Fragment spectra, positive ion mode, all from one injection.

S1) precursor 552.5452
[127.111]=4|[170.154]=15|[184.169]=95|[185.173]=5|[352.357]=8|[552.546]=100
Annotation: Likely formula C34H69N3O2 ([M+H]+, ion C34H70N3O2+). Class: Fatty Acyls. Retention 530 s.
Assigned peaks: m/z 127.111 C8H15O+; m/z 170.154 C10H20NO+; m/z 184.169 C11H22NO+; m/z 352.357 C23H46NO+; m/z 552.546 C34H70N3O2+ (precursor)

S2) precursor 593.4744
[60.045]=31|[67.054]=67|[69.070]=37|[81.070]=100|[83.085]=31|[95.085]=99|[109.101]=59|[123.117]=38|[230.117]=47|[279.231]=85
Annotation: The ion is C36H65O6+. Retention 532 s.
Assigned peaks: m/z 67.054 C5H7+; m/z 69.070 C5H9+; m/z 81.070 C6H9+; m/z 83.085 C6H11+; m/z 95.085 C7H11+; m/z 109.101 C8H13+; m/z 123.117 C9H15+; m/z 279.231 C18H31O2+

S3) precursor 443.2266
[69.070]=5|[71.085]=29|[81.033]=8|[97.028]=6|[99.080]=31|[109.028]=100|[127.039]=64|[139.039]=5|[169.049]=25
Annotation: The ion is C22H35O9+. Retention 534 s.
Assigned peaks: m/z 69.070 C5H9+; m/z 71.085 C5H11+; m/z 81.033 C5H5O+; m/z 97.028 C5H5O2+; m/z 99.080 C6H11O+; m/z 109.028 C6H5O2+; m/z 127.039 C6H7O3+; m/z 139.039 C7H7O3+; m/z 169.049 C8H9O4+

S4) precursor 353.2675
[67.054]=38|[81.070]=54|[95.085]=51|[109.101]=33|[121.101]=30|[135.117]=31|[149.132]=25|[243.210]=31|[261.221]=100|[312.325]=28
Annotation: The ion is C21H37O4+. Retention 537 s.
Assigned peaks: m/z 67.054 C5H7+; m/z 81.070 C6H9+; m/z 95.085 C7H11+; m/z 109.101 C8H13+; m/z 135.117 C10H15+; m/z 149.132 C11H17+; m/z 243.210 C18H27+; m/z 261.221 C18H29O+ (loss of C3H8O3)

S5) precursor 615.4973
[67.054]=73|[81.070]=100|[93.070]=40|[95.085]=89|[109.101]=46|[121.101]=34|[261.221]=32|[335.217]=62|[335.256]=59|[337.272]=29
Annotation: The ion is C39H67O5+. Retention 538 s.
Assigned peaks: m/z 67.054 C5H7+; m/z 81.070 C6H9+; m/z 93.070 C7H9+; m/z 95.085 C7H11+; m/z 109.101 C8H13+; m/z 261.221 C18H29O+

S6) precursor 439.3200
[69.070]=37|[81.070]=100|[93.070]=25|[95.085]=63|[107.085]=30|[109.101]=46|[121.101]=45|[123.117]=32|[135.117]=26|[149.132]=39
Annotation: The ion is C29H43O3+. Retention 539 s.
Assigned peaks: m/z 69.070 C5H9+; m/z 81.070 C6H9+; m/z 93.070 C7H9+; m/z 95.085 C7H11+; m/z 107.085 C8H11+; m/z 109.101 C8H13+; m/z 123.117 C9H15+; m/z 135.117 C10H15+; m/z 149.132 C11H17+

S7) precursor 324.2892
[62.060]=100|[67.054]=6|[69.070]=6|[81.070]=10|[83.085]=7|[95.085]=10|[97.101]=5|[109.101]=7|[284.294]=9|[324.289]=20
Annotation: Lipid NAE 18:2 (C20H37NO2, [M+H]+); chains and positions are not fixed. Retention 539 s.
Assigned peaks: m/z 62.060 C2H8NO+; m/z 67.054 C5H7+; m/z 69.070 C5H9+; m/z 81.070 C6H9+; m/z 83.085 C6H11+; m/z 95.085 C7H11+; m/z 97.101 C7H13+; m/z 109.101 C8H13+; m/z 324.289 C20H38NO2+ (precursor)

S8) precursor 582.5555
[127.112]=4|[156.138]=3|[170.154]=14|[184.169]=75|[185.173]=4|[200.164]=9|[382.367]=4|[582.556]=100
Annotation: Tentative composition C35H72N3O3+. Retention 540 s.
Assigned peaks: m/z 127.112 C8H15O+; m/z 156.138 C9H18NO+; m/z 170.154 C10H20NO+; m/z 184.169 C11H22NO+; m/z 200.164 C11H22NO2+; m/z 382.367 C24H48NO2+; m/z 582.556 C35H72N3O3+ (precursor)

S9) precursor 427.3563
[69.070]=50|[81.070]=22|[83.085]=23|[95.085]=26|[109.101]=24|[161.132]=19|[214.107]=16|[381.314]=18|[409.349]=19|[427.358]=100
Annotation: Likely formula C29H46O2 ([M+H]+, ion C29H47O2+). Retention 541 s.
Assigned peaks: m/z 69.070 C5H9+; m/z 81.070 C6H9+; m/z 83.085 C6H11+; m/z 95.085 C7H11+; m/z 109.101 C8H13+; m/z 161.132 C12H17+; m/z 381.314 C27H41O+ (loss of C2H6O); m/z 427.358 C29H47O2+ (precursor)

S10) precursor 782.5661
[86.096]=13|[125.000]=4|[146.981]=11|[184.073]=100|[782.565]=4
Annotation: The ion is C42H82NNaO8P+. Retention 543 s.
Assigned peaks: m/z 86.096 C5H12N+; m/z 146.981 C2H5NaO4P+; m/z 782.565 C42H82NNaO8P+ (precursor)

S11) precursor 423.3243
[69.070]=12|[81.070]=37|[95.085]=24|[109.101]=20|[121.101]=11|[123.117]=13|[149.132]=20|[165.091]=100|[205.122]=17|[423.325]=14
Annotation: The ion is C29H43O2+. Retention 544 s.
Structure candidates, most likely first: Vatiquinone, CC(C)=CCCC(C)=CCCC(C)=CCCC(C)(O)CCC1=C(C)C(=O)C(C)=C(C)C1=O as [M+H-H2O]+, p=0.30; CC(C)=CCCC(C)=CC=CC(C)=CCCC1(C)CCc2c(C)c(O)c(C)c(C)c2O1 as [M+H]+, p=0.10; not listed, p=0.60
Assigned peaks: m/z 69.070 C5H9+; m/z 81.070 C6H9+; m/z 95.085 C7H11+; m/z 109.101 C8H13+; m/z 123.117 C9H15+; m/z 149.132 C11H17+; m/z 165.091 C10H13O2+; m/z 205.122 C13H17O2+; m/z 423.325 C29H43O2+ (precursor)

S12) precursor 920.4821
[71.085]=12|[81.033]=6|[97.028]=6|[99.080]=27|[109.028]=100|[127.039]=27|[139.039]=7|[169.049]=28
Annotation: Likely formula C44H70O19 ([M+NH4]+, ion C44H74NO19+). Class: Saccharolipids. Retention 544 s.
Assigned peaks: m/z 71.085 C5H11+; m/z 81.033 C5H5O+; m/z 97.028 C5H5O2+; m/z 99.080 C6H11O+; m/z 109.028 C6H5O2+; m/z 127.039 C6H7O3+; m/z 139.039 C7H7O3+; m/z 169.049 C8H9O4+

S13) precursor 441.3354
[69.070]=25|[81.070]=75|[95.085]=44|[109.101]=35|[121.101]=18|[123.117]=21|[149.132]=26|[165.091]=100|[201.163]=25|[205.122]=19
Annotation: Likely formula C29H44O3 ([M+H]+, ion C29H45O3+). Retention 546 s.
Structure candidates for C29H44O3 [M+H]+, most likely first: Vatiquinone, CC(C)=CCCC(C)=CCCC(C)=CCCC(C)(O)CCC1=C(C)C(=O)C(C)=C(C)C1=O, p=0.41; 13'-hydroxy-alpha-tocotrienol, CC(=CCCC(C)=CCCC(C)=CCCC1(C)CCc2c(C)c(O)c(C)c(C)c2O1)CO, p=0.13; CC(C)=CCCC(C)=CCCC(C)=CCCC1(C)CCc2c(CO)c(O)c(C)c(C)c2O1, p=0.06; not listed, p=0.40
Assigned peaks: m/z 69.070 C5H9+; m/z 81.070 C6H9+; m/z 95.085 C7H11+; m/z 109.101 C8H13+; m/z 123.117 C9H15+; m/z 149.132 C11H17+; m/z 165.091 C10H13O2+; m/z 201.163 C15H21+; m/z 205.122 C13H17O2+

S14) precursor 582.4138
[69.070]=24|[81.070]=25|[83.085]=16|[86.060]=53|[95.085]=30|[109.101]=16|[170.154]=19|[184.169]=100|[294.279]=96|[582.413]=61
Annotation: Tentative composition C36H56NO5+. Retention 546 s.
Assigned peaks: m/z 69.070 C5H9+; m/z 81.070 C6H9+; m/z 83.085 C6H11+; m/z 86.060 C4H8NO+; m/z 95.085 C7H11+; m/z 109.101 C8H13+; m/z 170.154 C10H20NO+; m/z 184.169 C11H22NO+; m/z 294.279 C19H36NO+; m/z 582.413 C36H56NO5+ (precursor)

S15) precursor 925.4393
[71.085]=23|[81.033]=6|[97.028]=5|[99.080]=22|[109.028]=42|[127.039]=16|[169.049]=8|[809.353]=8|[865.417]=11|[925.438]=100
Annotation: Likely formula C44H70O19 ([M+Na]+, ion C44H70NaO19+). Retention 547 s.
Assigned peaks: m/z 71.085 C5H11+; m/z 81.033 C5H5O+; m/z 97.028 C5H5O2+; m/z 99.080 C6H11O+; m/z 109.028 C6H5O2+; m/z 127.039 C6H7O3+; m/z 169.049 C8H9O4+; m/z 809.353 C38H58NaO17+; m/z 865.417 C42H66NaO17+ (loss of C2H4O2); m/z 925.438 C44H70NaO19+ (precursor)

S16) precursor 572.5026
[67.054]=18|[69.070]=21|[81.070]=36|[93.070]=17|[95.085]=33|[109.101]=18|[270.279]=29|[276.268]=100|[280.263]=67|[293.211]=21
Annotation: Tentative composition C37H66NO3+. Retention 551 s.
Assigned peaks: m/z 67.054 C5H7+; m/z 69.070 C5H9+; m/z 81.070 C6H9+; m/z 93.070 C7H9+; m/z 95.085 C7H11+; m/z 109.101 C8H13+; m/z 270.279 C17H36NO+; m/z 276.268 C19H34N+; m/z 280.263 C18H34NO+; m/z 293.211 C18H29O3+

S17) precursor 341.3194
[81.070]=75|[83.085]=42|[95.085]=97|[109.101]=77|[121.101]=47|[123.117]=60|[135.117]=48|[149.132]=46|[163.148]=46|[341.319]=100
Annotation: The ion is C25H41+. Retention 553 s.
Assigned peaks: m/z 81.070 C6H9+; m/z 83.085 C6H11+; m/z 95.085 C7H11+; m/z 109.101 C8H13+; m/z 123.117 C9H15+; m/z 135.117 C10H15+; m/z 149.132 C11H17+; m/z 163.148 C12H19+; m/z 341.319 C25H41+ (precursor)

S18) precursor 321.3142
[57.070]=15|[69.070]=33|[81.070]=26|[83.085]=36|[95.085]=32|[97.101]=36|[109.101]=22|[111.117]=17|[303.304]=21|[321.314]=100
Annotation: The ion is C22H41O+. Class: Fatty Acyls. Retention 555 s.
Assigned peaks: m/z 57.070 C4H9+; m/z 69.070 C5H9+; m/z 81.070 C6H9+; m/z 83.085 C6H11+; m/z 95.085 C7H11+; m/z 97.101 C7H13+; m/z 109.101 C8H13+; m/z 111.117 C8H15+; m/z 303.304 C22H39+ (loss of H2O); m/z 321.314 C22H41O+ (precursor)

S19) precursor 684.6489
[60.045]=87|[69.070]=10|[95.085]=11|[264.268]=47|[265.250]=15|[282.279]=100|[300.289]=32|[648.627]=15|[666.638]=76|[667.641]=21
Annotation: The ion is C42H86NO5+. Retention 556 s.
Assigned peaks: m/z 60.045 C2H6NO+; m/z 69.070 C5H9+; m/z 95.085 C7H11+; m/z 264.268 C18H34N+; m/z 282.279 C18H36NO+; m/z 300.289 C18H38NO2+; m/z 648.627 C42H82NO3+ (loss of 2 H2O); m/z 666.638 C42H84NO4+ (loss of H2O)

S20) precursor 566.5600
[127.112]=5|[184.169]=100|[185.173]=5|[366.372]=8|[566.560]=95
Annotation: Likely formula C35H71N3O2 ([M+H]+, ion C35H72N3O2+). Retention 560 s.
Structure candidates for C35H71N3O2 [M+H]+, most likely first: CCCCCCCCCCCCCCCCCCCC(=O)NCCCCNCCCNC(=O)CCCCCCC (in silico), p=0.14; not listed, p=0.86
Assigned peaks: m/z 127.112 C8H15O+; m/z 184.169 C11H22NO+; m/z 366.372 C24H48NO+; m/z 566.560 C35H72N3O2+ (precursor)

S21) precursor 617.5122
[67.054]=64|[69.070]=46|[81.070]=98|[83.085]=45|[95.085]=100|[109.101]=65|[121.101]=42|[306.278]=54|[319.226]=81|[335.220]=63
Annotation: Tentative composition C39H69O5+. Retention 560 s.
Assigned peaks: m/z 67.054 C5H7+; m/z 69.070 C5H9+; m/z 81.070 C6H9+; m/z 83.085 C6H11+; m/z 95.085 C7H11+; m/z 109.101 C8H13+; m/z 319.226 C20H31O3+

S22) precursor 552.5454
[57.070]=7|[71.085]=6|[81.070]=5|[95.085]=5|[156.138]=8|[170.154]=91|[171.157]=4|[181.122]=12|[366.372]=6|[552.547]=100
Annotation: Likely formula C34H69N3O2 ([M+H]+, ion C34H70N3O2+). Retention 562 s.
Structure candidates for C34H69N3O2 [M+H]+, most likely first: CCCCCCCCCCCCCCCCCCCC(=O)NCCCCNCCCNC(=O)CCCCCC (in silico), p=0.12; not listed, p=0.88
Assigned peaks: m/z 57.070 C4H9+; m/z 71.085 C5H11+; m/z 81.070 C6H9+; m/z 95.085 C7H11+; m/z 156.138 C9H18NO+; m/z 170.154 C10H20NO+; m/z 181.122 C11H17O2+; m/z 366.372 C24H48NO+; m/z 552.547 C34H70N3O2+ (precursor)

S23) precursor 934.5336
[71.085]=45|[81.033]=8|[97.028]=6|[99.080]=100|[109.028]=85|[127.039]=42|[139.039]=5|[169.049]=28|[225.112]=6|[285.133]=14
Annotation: Likely formula C46H76O18 ([M+NH4]+, ion C46H80NO18+). Retention 562 s.
Assigned peaks: m/z 71.085 C5H11+; m/z 81.033 C5H5O+; m/z 97.028 C5H5O2+; m/z 99.080 C6H11O+; m/z 109.028 C6H5O2+; m/z 127.039 C6H7O3+; m/z 139.039 C7H7O3+; m/z 169.049 C8H9O4+; m/z 225.112 C12H17O4+; m/z 285.133 C14H21O6+

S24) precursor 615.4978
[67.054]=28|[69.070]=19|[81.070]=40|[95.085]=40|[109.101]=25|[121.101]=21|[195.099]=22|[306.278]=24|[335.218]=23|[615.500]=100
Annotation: The ion is C39H67O5+. Retention 565 s.
Assigned peaks: m/z 67.054 C5H7+; m/z 69.070 C5H9+; m/z 81.070 C6H9+; m/z 95.085 C7H11+; m/z 109.101 C8H13+; m/z 615.500 C39H67O5+ (precursor)

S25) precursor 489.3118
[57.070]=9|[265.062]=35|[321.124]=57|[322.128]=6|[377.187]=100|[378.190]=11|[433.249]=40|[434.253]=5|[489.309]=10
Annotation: Likely formula C29H45O4P ([M+H]+, ion C29H46O4P+). Retention 565 s.
Structure candidates for C29H45O4P [M+H]+, most likely first: bis(2,4-ditert-butylphenyl) methyl phosphate, COP(=O)(Oc1ccc(C(C)(C)C)cc1C(C)(C)C)Oc1ccc(C(C)(C)C)cc1C(C)(C)C, p=0.30; Cc1cc(C(C)(C)C)c(OP(=O)(O)Oc2ccc(C(C)(C)C)cc2C(C)(C)C)c(C(C)(C)C)c1 (in silico), p=0.08; not listed, p=0.62
Assigned peaks: m/z 57.070 C4H9+; m/z 265.062 C13H14O4P+; m/z 321.124 C17H22O4P+; m/z 377.187 C21H30O4P+; m/z 433.249 C25H38O4P+ (loss of C4H8); m/z 489.309 C29H46O4P+ (precursor)

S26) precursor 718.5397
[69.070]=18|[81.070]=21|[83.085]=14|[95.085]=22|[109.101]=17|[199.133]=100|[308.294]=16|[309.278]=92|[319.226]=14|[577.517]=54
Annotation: Lipid: PE 34:1 (C39H76NO8P, [M+H]+). Retention 566 s.
Assigned peaks: m/z 69.070 C5H9+; m/z 81.070 C6H9+; m/z 83.085 C6H11+; m/z 95.085 C7H11+; m/z 109.101 C8H13+; m/z 199.133 C11H19O3+; m/z 308.294 C20H38NO+; m/z 309.278 C20H37O2+; m/z 319.226 C20H31O3+; m/z 577.517 C37H69O4+

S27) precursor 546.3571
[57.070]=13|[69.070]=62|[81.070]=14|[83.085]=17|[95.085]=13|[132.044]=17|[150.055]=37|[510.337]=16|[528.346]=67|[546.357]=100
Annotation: Precursor ion composition C35H48NO4+; no structure assigned. Retention 567 s.
Assigned peaks: m/z 57.070 C4H9+; m/z 69.070 C5H9+; m/z 81.070 C6H9+; m/z 83.085 C6H11+; m/z 95.085 C7H11+; m/z 132.044 C8H6NO+; m/z 150.055 C8H8NO2+; m/z 510.337 C35H44NO2+ (loss of 2 H2O); m/z 528.346 C35H46NO3+ (loss of H2O); m/z 546.357 C35H48NO4+ (precursor)

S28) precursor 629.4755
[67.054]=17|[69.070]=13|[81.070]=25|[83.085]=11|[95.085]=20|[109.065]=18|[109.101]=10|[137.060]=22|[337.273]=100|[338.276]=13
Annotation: Tentative composition C39H65O6+. This ion alone may not settle the call. Retention 567 s.
Assigned peaks: m/z 67.054 C5H7+; m/z 69.070 C5H9+; m/z 81.070 C6H9+; m/z 83.085 C6H11+; m/z 95.085 C7H11+; m/z 109.065 C7H9O+; m/z 109.101 C8H13+; m/z 137.060 C8H9O2+; m/z 337.273 C21H37O3+

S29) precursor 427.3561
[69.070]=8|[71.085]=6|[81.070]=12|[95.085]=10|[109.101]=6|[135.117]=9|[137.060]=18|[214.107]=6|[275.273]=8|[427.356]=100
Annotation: The ion is C29H47O2+. Class: Steroids and steroid derivatives. Retention 568 s.
Assigned peaks: m/z 69.070 C5H9+; m/z 71.085 C5H11+; m/z 81.070 C6H9+; m/z 95.085 C7H11+; m/z 109.101 C8H13+; m/z 135.117 C10H15+; m/z 137.060 C8H9O2+; m/z 275.273 C20H35+; m/z 427.356 C29H47O2+ (precursor)

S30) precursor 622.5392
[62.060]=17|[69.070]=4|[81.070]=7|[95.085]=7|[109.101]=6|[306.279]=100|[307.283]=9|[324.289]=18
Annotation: The ion is C38H72NO5+. Class: Fatty Acyls. Retention 573 s.
Assigned peaks: m/z 62.060 C2H8NO+; m/z 69.070 C5H9+; m/z 81.070 C6H9+; m/z 95.085 C7H11+; m/z 109.101 C8H13+; m/z 306.279 C20H36NO+; m/z 324.289 C20H38NO2+

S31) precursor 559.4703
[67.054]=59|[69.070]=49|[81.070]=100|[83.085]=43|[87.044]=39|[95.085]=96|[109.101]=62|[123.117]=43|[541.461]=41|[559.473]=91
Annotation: Tentative composition C36H63O4+. Retention 574 s.
Assigned peaks: m/z 67.054 C5H7+; m/z 69.070 C5H9+; m/z 81.070 C6H9+; m/z 83.085 C6H11+; m/z 87.044 C4H7O2+; m/z 95.085 C7H11+; m/z 109.101 C8H13+; m/z 123.117 C9H15+; m/z 541.461 C36H61O3+ (loss of H2O); m/z 559.473 C36H63O4+ (precursor)

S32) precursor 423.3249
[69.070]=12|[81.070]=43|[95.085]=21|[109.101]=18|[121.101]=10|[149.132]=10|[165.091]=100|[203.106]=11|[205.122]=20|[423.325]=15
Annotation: The ion is C29H43O2+. Retention 577 s.
Structure candidates, most likely first: Vatiquinone, CC(C)=CCCC(C)=CCCC(C)=CCCC(C)(O)CCC1=C(C)C(=O)C(C)=C(C)C1=O as [M+H-H2O]+, p=0.30; CC(C)=CCCC(C)=CC=CC(C)=CCCC1(C)CCc2c(C)c(O)c(C)c(C)c2O1 as [M+H]+, p=0.10; not listed, p=0.60
Assigned peaks: m/z 69.070 C5H9+; m/z 81.070 C6H9+; m/z 95.085 C7H11+; m/z 109.101 C8H13+; m/z 149.132 C11H17+; m/z 165.091 C10H13O2+; m/z 203.106 C13H15O2+; m/z 205.122 C13H17O2+; m/z 423.325 C29H43O2+ (precursor)

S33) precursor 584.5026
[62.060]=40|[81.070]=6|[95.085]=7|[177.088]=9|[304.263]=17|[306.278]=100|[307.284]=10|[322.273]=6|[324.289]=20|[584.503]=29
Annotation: Likely formula C38H65NO3 ([M+H]+, ion C38H66NO3+). Retention 578 s.
Structure candidates for C38H65NO3 [M+H]+, most likely first: CCC=CCC=CCC=CCCCCCCCC(=O)OCCNC(=O)CCCCCCCC=CCC=CCCCCC (in silico), p=0.10; CCC=CCC=CCC=CCCCCCCCC(=O)N(CCO)C(=O)CCCCCCCC=CCC=CCCCCC (in silico), p=0.05; not listed, p=0.85
Assigned peaks: m/z 62.060 C2H8NO+; m/z 81.070 C6H9+; m/z 95.085 C7H11+; m/z 304.263 C20H34NO+; m/z 306.278 C20H36NO+; m/z 322.273 C20H36NO2+; m/z 324.289 C20H38NO2+; m/z 584.503 C38H66NO3+ (precursor)

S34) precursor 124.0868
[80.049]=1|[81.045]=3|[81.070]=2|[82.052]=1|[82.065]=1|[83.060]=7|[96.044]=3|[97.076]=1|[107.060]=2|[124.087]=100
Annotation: The ion is C6H10N3+. Retention 579 s.
Assigned peaks: m/z 80.049 C5H6N+ (loss of CH4N2); m/z 81.045 C4H5N2+ (loss of C2H5N); m/z 82.065 C5H8N+ (loss of CH2N2); m/z 83.060 C4H7N2+ (loss of C2H3N); m/z 97.076 C5H9N2+ (loss of HCN); m/z 107.060 C6H7N2+ (loss of NH3); m/z 124.087 C6H10N3+ (precursor)

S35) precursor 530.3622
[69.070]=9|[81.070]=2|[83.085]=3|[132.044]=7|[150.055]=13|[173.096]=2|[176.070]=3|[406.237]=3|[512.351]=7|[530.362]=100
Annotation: Level 4: C35H48NO3+. Retention 580 s.
Assigned peaks: m/z 69.070 C5H9+; m/z 81.070 C6H9+; m/z 83.085 C6H11+; m/z 132.044 C8H6NO+; m/z 150.055 C8H8NO2+; m/z 173.096 C12H13O+; m/z 176.070 C10H10NO2+; m/z 406.237 C26H32NO3+; m/z 512.351 C35H46NO2+ (loss of H2O); m/z 530.362 C35H48NO3+ (precursor)

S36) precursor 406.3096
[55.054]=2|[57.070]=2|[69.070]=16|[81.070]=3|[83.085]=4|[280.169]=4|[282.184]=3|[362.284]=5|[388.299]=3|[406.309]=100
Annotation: Tentative composition C28H40NO+. This ion alone may not settle the call. Retention 581 s.
Assigned peaks: m/z 55.054 C4H7+; m/z 57.070 C4H9+; m/z 69.070 C5H9+; m/z 81.070 C6H9+; m/z 83.085 C6H11+; m/z 280.169 C19H22NO+; m/z 282.184 C19H24NO+; m/z 362.284 C26H36N+ (loss of C2H4O); m/z 388.299 C28H38N+ (loss of H2O); m/z 406.309 C28H40NO+ (precursor)

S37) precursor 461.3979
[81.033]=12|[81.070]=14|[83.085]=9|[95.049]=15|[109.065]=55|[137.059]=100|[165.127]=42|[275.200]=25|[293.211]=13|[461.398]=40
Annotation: Tentative composition C30H53O3+. Retention 581 s.
Assigned peaks: m/z 81.033 C5H5O+; m/z 81.070 C6H9+; m/z 83.085 C6H11+; m/z 95.049 C6H7O+; m/z 109.065 C7H9O+; m/z 137.059 C8H9O2+; m/z 165.127 C11H17O+; m/z 275.200 C18H27O2+; m/z 293.211 C18H29O3+; m/z 461.398 C30H53O3+ (precursor)

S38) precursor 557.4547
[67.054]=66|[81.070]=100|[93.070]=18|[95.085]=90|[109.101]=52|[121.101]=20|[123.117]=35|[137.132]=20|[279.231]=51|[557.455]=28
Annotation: The ion is C36H61O4+. Class: Fatty Acyls. Retention 582 s.
Assigned peaks: m/z 67.054 C5H7+; m/z 81.070 C6H9+; m/z 93.070 C7H9+; m/z 95.085 C7H11+; m/z 109.101 C8H13+; m/z 123.117 C9H15+; m/z 137.132 C10H17+; m/z 279.231 C18H31O2+; m/z 557.455 C36H61O4+ (precursor)

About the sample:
Species: Alternaria
Mass spectrometer: Q Exactive
Preparation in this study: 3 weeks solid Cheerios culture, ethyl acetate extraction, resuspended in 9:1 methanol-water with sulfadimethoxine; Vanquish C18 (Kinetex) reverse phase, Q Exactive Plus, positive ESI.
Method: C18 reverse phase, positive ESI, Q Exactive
Material: fungal culture extract
Time: 3 weeks
Extract: ethyl acetate
Data set: Chemical and Genetic Fungal Diversity
